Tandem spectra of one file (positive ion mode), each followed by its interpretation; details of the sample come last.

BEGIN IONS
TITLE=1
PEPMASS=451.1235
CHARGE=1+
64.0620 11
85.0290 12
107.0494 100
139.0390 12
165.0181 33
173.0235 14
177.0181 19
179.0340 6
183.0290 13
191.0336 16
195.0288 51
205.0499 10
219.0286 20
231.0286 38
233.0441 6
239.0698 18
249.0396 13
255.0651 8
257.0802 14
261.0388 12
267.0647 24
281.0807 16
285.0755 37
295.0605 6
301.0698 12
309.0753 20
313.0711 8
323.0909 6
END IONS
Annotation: [M+H]+ of C21H22O11; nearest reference O=C1c2c(cc(O)c(C3OC(CO)C(O)C(O)C3O)c2O)OC(c2ccc(O)cc2)C1O, or a close isomer. Belongs to Phenylpropanoids and polyketides > Flavonoids. Eluted at 1.2 min.
Peaks: 313.0711 = C17H13O6+ loss of C4H10O5; 309.0753 = C18H13O5+ loss of C3H10O6; 285.0755 = C16H13O5+ loss of C5H10O6; 281.0807 = C17H13O4+ loss of C4H10O7; 255.0651 = C15H11O4+ loss of C6H12O7; 249.0396 = C12H9O6+; 239.0698 = C15H11O3+; 231.0286 = C12H7O5+; 219.0286 = C11H7O5+; 205.0499 = C11H9O4+; 195.0288 = C9H7O5+; 191.0336 = C10H7O4+; 183.0290 = C8H7O5+; 177.0181 = C9H5O4+; 165.0181 = C8H5O4+; 139.0390 = C7H7O3+; 107.0494 = C7H7O+

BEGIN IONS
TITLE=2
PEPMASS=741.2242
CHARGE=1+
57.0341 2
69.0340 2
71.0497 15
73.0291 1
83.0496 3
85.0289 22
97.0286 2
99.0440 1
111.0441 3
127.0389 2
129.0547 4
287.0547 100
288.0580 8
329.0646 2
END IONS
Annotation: [M+H]+, C33H40O19, C1(O)C(O)C(COC2OC(C)C(O)C(O)C2O)OC(Oc2c(-c3ccc(O)cc3)oc3cc(O)cc(O)c3c2=O)C1OC1OC(C)C(O)C(O)C1O, Clitorin [level 2] Ambiguous: Kaempferol-3-O-galactoside-6''-rhamnoside-3'''-rha (CC1OC(OC2C(O)C(C)OC(OCC3OC(Oc4c(-c5ccc(O)cc5)oc5cc(O)cc(O)c5c4=O)C(O)C(O)C3O)C2O)C(O)C(O)C1O) fits too. (Flavonoids). Eluted at 1.8 min.
Peaks: 287.0547 = C15H11O6+; 129.0547 = C6H9O3+; 127.0389 = C6H7O3+; 111.0441 = C6H7O2+; 99.0440 = C5H7O2+; 97.0286 = C5H5O2+; 85.0289 = C4H5O2+; 83.0496 = C5H7O+; 73.0291 = C3H5O2+; 71.0497 = C4H7O+; 69.0340 = C4H5O+; 57.0341 = C3H5O+

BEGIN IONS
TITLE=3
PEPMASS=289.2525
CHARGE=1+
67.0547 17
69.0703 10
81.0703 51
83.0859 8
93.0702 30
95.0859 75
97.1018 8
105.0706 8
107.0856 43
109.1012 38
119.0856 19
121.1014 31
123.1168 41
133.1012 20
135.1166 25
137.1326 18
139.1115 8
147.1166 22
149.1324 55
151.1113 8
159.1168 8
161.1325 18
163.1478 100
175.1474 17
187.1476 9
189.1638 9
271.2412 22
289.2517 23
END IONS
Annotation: C20H34O2, [M+H-H2O]+, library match (level 2). SMILES CC(=CCCC(C)C1CCC(C)C12CC=C(C)C(O)C2)CO. Eluted at 3.7 min.
Peaks: 289.2517 = C20H33O+ precursor; 189.1638 = C14H21+ loss of C6H12O; 187.1476 = C14H19+ loss of C6H14O; 163.1478 = C12H19+ loss of C8H14O; 161.1325 = C12H17+ loss of C8H16O; 159.1168 = C12H15+ loss of C8H18O; 149.1324 = C11H17+ loss of C9H16O; 147.1166 = C11H15+ loss of C9H18O; 139.1115 = C9H15O+ loss of C11H18; 137.1326 = C10H17+ loss of C10H16O; 135.1166 = C10H15+ loss of C10H18O; 133.1012 = C10H13+ loss of C10H20O; 123.1168 = C9H15+ loss of C11H18O; 119.0856 = C9H11+ loss of C11H22O; 109.1012 = C8H13+ loss of C12H20O; 107.0856 = C8H11+ loss of C12H22O; 105.0706 = C8H9+ loss of C12H24O; 95.0859 = C7H11+ loss of C13H22O; 93.0702 = C7H9+ loss of C13H24O; 83.0859 = C6H11+; 81.0703 = C6H9+; 69.0703 = C5H9+; 67.0547 = C5H7+

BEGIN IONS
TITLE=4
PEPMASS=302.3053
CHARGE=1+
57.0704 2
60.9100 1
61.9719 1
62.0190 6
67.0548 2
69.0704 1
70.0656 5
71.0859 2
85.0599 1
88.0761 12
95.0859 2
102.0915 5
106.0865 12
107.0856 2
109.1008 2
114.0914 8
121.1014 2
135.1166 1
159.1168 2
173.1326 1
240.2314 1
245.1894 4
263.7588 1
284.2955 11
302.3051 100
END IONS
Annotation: Tentative: 2,2'-(Tetradecylimino)diethanol (C18H39NO2, [M+H]+), CCCCCCCCCCCCCCN(CCO)CCO, or a close isomer. The spectrum does not place double bonds or branches. Eluted at 5.0 min.
Peaks: 302.3051 = C18H40NO2+ precursor; 284.2955 = C18H38NO+ loss of H2O; 106.0865 = C4H12NO2+ loss of C14H28; 102.0915 = C5H12NO+; 88.0761 = C4H10NO+; 71.0859 = C5H11+; 70.0656 = C4H8N+; 57.0704 = C4H9+

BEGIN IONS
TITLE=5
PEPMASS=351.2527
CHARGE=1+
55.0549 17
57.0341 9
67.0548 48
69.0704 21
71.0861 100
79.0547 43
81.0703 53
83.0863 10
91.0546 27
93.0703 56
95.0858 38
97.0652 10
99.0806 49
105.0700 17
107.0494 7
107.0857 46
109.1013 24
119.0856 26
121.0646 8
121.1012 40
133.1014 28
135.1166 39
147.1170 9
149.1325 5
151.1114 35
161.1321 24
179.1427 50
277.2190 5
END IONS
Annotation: Level 3: C21H34O4 | [M+H]+ | 10-Gingerol or isomer | CCCCCCCCCC(O)CC(=O)CCc1ccc(O)c(OC)c1 Branching and double-bond position are not determined by this spectrum. Eluted at 5.4 min.
Peaks: 149.1325 = C11H17+; 147.1170 = C11H15+; 135.1166 = C10H15+; 133.1014 = C10H13+; 119.0856 = C9H11+; 109.1013 = C8H13+; 107.0857 = C8H11+; 105.0700 = C8H9+; 97.0652 = C6H9O+; 95.0858 = C7H11+; 93.0703 = C7H9+; 91.0546 = C7H7+; 83.0863 = C6H11+; 81.0703 = C6H9+; 79.0547 = C6H7+; 71.0861 = C5H11+; 69.0704 = C5H9+; 67.0548 = C5H7+; 57.0341 = C3H5O+; 55.0549 = C4H7+

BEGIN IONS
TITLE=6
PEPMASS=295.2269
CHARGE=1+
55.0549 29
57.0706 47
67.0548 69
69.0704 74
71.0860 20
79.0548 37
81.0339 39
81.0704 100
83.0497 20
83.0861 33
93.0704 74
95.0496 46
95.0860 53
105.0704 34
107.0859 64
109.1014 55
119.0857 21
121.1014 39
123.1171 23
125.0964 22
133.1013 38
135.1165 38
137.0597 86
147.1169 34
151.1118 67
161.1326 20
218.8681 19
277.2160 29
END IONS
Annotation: [M+H]+ of FA 18:3;O, C18H30O3; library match, given at the level the spectrum supports. (fatty acid). Eluted at 6.0 min.
Peaks: 277.2160 = C18H29O2+ loss of H2O; 161.1326 = C12H17+ loss of C6H14O3; 151.1118 = C10H15O+ loss of C8H16O2; 147.1169 = C11H15+ loss of C7H16O3; 135.1165 = C10H15+ loss of C8H16O3; 133.1013 = C10H13+ loss of C8H18O3; 125.0964 = C8H13O+ loss of C10H18O2; 123.1171 = C9H15+ loss of C9H16O3; 119.0857 = C9H11+ loss of C9H20O3; 109.1014 = C8H13+ loss of C10H18O3; 107.0859 = C8H11+ loss of C10H20O3; 105.0704 = C8H9+ loss of C10H22O3; 95.0860 = C7H11+; 95.0496 = C6H7O+; 93.0704 = C7H9+; 83.0861 = C6H11+; 83.0497 = C5H7O+; 81.0704 = C6H9+; 81.0339 = C5H5O+; 79.0548 = C6H7+; 71.0860 = C5H11+; 69.0704 = C5H9+; 67.0548 = C5H7+; 57.0706 = C4H9+; 55.0549 = C4H7+

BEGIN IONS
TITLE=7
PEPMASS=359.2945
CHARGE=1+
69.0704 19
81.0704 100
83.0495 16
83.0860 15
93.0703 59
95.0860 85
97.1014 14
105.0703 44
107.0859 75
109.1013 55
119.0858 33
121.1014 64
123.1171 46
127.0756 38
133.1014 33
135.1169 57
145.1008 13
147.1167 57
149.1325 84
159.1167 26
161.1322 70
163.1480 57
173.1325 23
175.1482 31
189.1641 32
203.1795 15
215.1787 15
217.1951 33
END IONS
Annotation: C24H40O3, seen as [M+H-H2O]+. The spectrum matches Lithocholic acid, CC(CCC(=O)O)C1CCC2C3CCC4CC(O)CCC4(C)C3CCC12C (MSI level 2). Class: Steroids and steroid derivatives. Eluted at 6.2 min.
Peaks: 217.1951 = C16H25+ loss of C8H14O2; 203.1795 = C15H23+ loss of C9H16O2; 189.1641 = C14H21+ loss of C10H18O2; 175.1482 = C13H19+ loss of C11H20O2; 173.1325 = C13H17+ loss of C11H22O2; 163.1480 = C12H19+ loss of C12H20O2; 161.1322 = C12H17+ loss of C12H22O2; 159.1167 = C12H15+; 149.1325 = C11H17+; 147.1167 = C11H15+; 145.1008 = C11H13+; 135.1169 = C10H15+; 133.1014 = C10H13+; 123.1171 = C9H15+; 119.0858 = C9H11+; 109.1013 = C8H13+; 107.0859 = C8H11+; 105.0703 = C8H9+; 97.1014 = C7H13+; 95.0860 = C7H11+; 93.0703 = C7H9+; 83.0860 = C6H11+; 81.0704 = C6H9+; 69.0704 = C5H9+

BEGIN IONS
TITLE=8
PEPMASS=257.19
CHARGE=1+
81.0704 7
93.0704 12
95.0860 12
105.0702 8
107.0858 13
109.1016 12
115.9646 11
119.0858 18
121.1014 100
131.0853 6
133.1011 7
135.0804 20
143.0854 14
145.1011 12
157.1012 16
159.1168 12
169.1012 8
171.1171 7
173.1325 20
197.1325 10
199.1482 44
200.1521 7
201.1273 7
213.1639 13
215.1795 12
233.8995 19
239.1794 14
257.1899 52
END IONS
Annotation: No annotation. Eluted at 6.4 min.

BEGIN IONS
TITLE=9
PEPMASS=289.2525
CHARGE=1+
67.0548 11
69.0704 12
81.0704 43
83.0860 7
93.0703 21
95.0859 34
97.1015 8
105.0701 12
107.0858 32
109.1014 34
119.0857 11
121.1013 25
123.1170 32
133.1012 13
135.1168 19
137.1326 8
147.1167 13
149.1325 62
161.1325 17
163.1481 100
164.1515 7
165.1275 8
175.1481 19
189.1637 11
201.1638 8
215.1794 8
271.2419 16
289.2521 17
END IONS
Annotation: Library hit: CC(=CCCC(C)C1CCC(C)C12CC=C(C)C(O)C2)CO; C20H34O2; [M+H-H2O]+. The spectrum does not separate it from FA 20:3. Eluted at 6.7 min.
Peaks: 289.2521 = C20H33O+ precursor; 271.2419 = C20H31+ loss of H2O; 215.1794 = C16H23+ loss of C4H10O; 201.1638 = C15H21+ loss of C5H12O; 189.1637 = C14H21+ loss of C6H12O; 175.1481 = C13H19+ loss of C7H14O; 165.1275 = C11H17O+ loss of C9H16; 163.1481 = C12H19+ loss of C8H14O; 161.1325 = C12H17+ loss of C8H16O; 149.1325 = C11H17+ loss of C9H16O; 147.1167 = C11H15+ loss of C9H18O; 137.1326 = C10H17+ loss of C10H16O; 135.1168 = C10H15+ loss of C10H18O; 133.1012 = C10H13+ loss of C10H20O; 123.1170 = C9H15+ loss of C11H18O; 119.0857 = C9H11+ loss of C11H22O; 109.1014 = C8H13+ loss of C12H20O; 107.0858 = C8H11+ loss of C12H22O; 105.0701 = C8H9+ loss of C12H24O; 95.0859 = C7H11+ loss of C13H22O; 93.0703 = C7H9+ loss of C13H24O; 83.0860 = C6H11+; 81.0704 = C6H9+; 69.0704 = C5H9+; 67.0548 = C5H7+

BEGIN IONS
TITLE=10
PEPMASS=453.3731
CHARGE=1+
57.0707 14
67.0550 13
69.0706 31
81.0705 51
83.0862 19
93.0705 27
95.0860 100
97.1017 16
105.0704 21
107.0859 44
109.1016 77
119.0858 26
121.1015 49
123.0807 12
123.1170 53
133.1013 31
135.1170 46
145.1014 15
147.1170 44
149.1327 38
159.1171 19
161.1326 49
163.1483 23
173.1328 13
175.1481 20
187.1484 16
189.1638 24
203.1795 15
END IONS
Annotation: Level 2: Katonic acid methyl ester | C31H50O3 | [M+H-H2O]+ | COC(=O)C1(C)CCC2(C)CCC3(C)C(=CCC4C5(C)CCC(O)C(C)(C)C5CCC43C)C2C1. (Prenol lipids). Eluted at 6.9 min.
Peaks: 203.1795 = C15H23+; 189.1638 = C14H21+; 187.1484 = C14H19+; 175.1481 = C13H19+; 173.1328 = C13H17+; 163.1483 = C12H19+; 161.1326 = C12H17+; 159.1171 = C12H15+; 149.1327 = C11H17+; 147.1170 = C11H15+; 145.1014 = C11H13+; 135.1170 = C10H15+; 133.1013 = C10H13+; 123.1170 = C9H15+; 119.0858 = C9H11+; 109.1016 = C8H13+; 107.0859 = C8H11+; 105.0704 = C8H9+; 97.1017 = C7H13+; 95.0860 = C7H11+; 93.0705 = C7H9+; 83.0862 = C6H11+; 81.0705 = C6H9+; 69.0706 = C5H9+; 67.0550 = C5H7+; 57.0707 = C4H9+

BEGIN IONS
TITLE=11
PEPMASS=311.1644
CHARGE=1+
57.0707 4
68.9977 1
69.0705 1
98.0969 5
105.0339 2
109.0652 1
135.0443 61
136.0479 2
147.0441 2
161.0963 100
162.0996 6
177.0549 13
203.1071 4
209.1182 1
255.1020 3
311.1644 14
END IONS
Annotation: [M+H]+, C20H22O3, COc1ccc(C(=O)CC(=O)c2ccc(C(C)(C)C)cc2)cc1, Avobenzone [level 2]. Compound class: Phenylpropanoids and polyketides / Linear 1,3-diarylpropanoids. Eluted at 7.0 min.
Peaks: 311.1644 = C20H23O3+ precursor; 255.1020 = C16H15O3+ (piece *c1ccc(C(=O)CC(=O)c2ccc(OC)cc2)cc1); 203.1071 = C13H15O2+ (piece *C(=O)CC(=O)c1ccc(C(C)(C)C)cc1); 177.0549 = C10H9O3+ (piece *C(=O)CC(=O)c1ccc(OC)cc1); 161.0963 = C11H13O+ (piece *C(=O)c1ccc(C(C)(C)C)cc1); 147.0441 = C9H7O2+ loss of C11H16O; 135.0443 = C8H7O2+ methylenedioxybenzyl or methoxybenzoyl; 105.0339 = C7H5O+ benzoyl

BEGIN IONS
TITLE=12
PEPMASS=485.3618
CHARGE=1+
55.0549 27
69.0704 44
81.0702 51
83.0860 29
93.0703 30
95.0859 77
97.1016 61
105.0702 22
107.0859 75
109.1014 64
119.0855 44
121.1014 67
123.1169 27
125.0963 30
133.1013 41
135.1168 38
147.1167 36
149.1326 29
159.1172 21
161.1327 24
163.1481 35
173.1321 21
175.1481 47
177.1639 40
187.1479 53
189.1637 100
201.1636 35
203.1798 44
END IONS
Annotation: Level 3: C31H48O4 | [M+H]+ | Methyl glycyrrhetinate or isomer | COC(=O)C1(C)CCC2(C)CCC3(C)C(=CC(=O)C4C5(C)CCC(O)C(C)(C)C5CCC43C)C2C1 The spectrum does not separate it from COC(=O)C1(C)CCC2(C)CCC3(C)C(=C2C1)CC(=O)C1C2(C)CCC(O)C(C)(C)C2CCC13C. Eluted at 7.6 min.
Peaks: 189.1637 = C14H21+; 187.1479 = C14H19+; 177.1639 = C13H21+; 175.1481 = C13H19+; 173.1321 = C13H17+; 161.1327 = C12H17+; 159.1172 = C12H15+; 149.1326 = C11H17+; 147.1167 = C11H15+; 135.1168 = C10H15+; 133.1013 = C10H13+; 123.1169 = C9H15+; 119.0855 = C9H11+; 109.1014 = C8H13+; 107.0859 = C8H11+; 105.0702 = C8H9+; 95.0859 = C7H11+; 93.0703 = C7H9+; 83.0860 = C6H11+; 81.0702 = C6H9+; 69.0704 = C5H9+

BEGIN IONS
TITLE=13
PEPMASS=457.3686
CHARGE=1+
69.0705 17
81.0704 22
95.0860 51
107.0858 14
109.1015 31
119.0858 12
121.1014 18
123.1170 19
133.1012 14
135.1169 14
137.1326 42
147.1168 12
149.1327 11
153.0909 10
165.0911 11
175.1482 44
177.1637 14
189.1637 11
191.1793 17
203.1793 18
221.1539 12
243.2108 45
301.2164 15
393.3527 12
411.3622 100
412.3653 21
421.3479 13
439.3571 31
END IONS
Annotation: Formula C30H48O3, ion [M+H]+. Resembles Oleanolic acid (CC1(C)CCC2(C(=O)O)CCC3(C)C(=CCC4C5(C)CCC(O)C(C)(C)C5CCC43C)C2C1) but not peak for peak; possibly an isomer. Could also be Ursolic acid (CC1CCC2(C(=O)O)CCC3(C)C(=CCC4C5(C)CCC(O)C(C)(C)C5CCC43C)C2C1C). Eluted at 8.2 min.
Peaks: 439.3571 = C30H47O2+ loss of H2O; 411.3622 = C29H47O+ loss of CH2O2; 393.3527 = C29H45+ loss of CH2O2 + H2O; 203.1793 = C15H23+; 191.1793 = C14H23+; 189.1637 = C14H21+; 177.1637 = C13H21+; 175.1482 = C13H19+; 149.1327 = C11H17+; 147.1168 = C11H15+; 135.1169 = C10H15+; 133.1012 = C10H13+; 123.1170 = C9H15+; 119.0858 = C9H11+; 109.1015 = C8H13+; 107.0858 = C8H11+; 95.0860 = C7H11+; 81.0704 = C6H9+; 69.0705 = C5H9+

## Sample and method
Sample origin: Euphorbiaceae
Acquired on: Q-Exactive Plus
Preparation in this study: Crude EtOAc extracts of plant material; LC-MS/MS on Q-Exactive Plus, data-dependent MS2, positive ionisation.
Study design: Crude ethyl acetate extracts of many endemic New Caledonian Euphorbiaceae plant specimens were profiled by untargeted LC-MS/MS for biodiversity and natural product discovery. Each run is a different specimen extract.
Extract: ethyl acetate
Setting: New Caledonia
Material: plant crude extract
Method: Q-Exactive Plus, ddMS2, positive mode
Study: New Caledonian Euphorbiaceae part2
Repository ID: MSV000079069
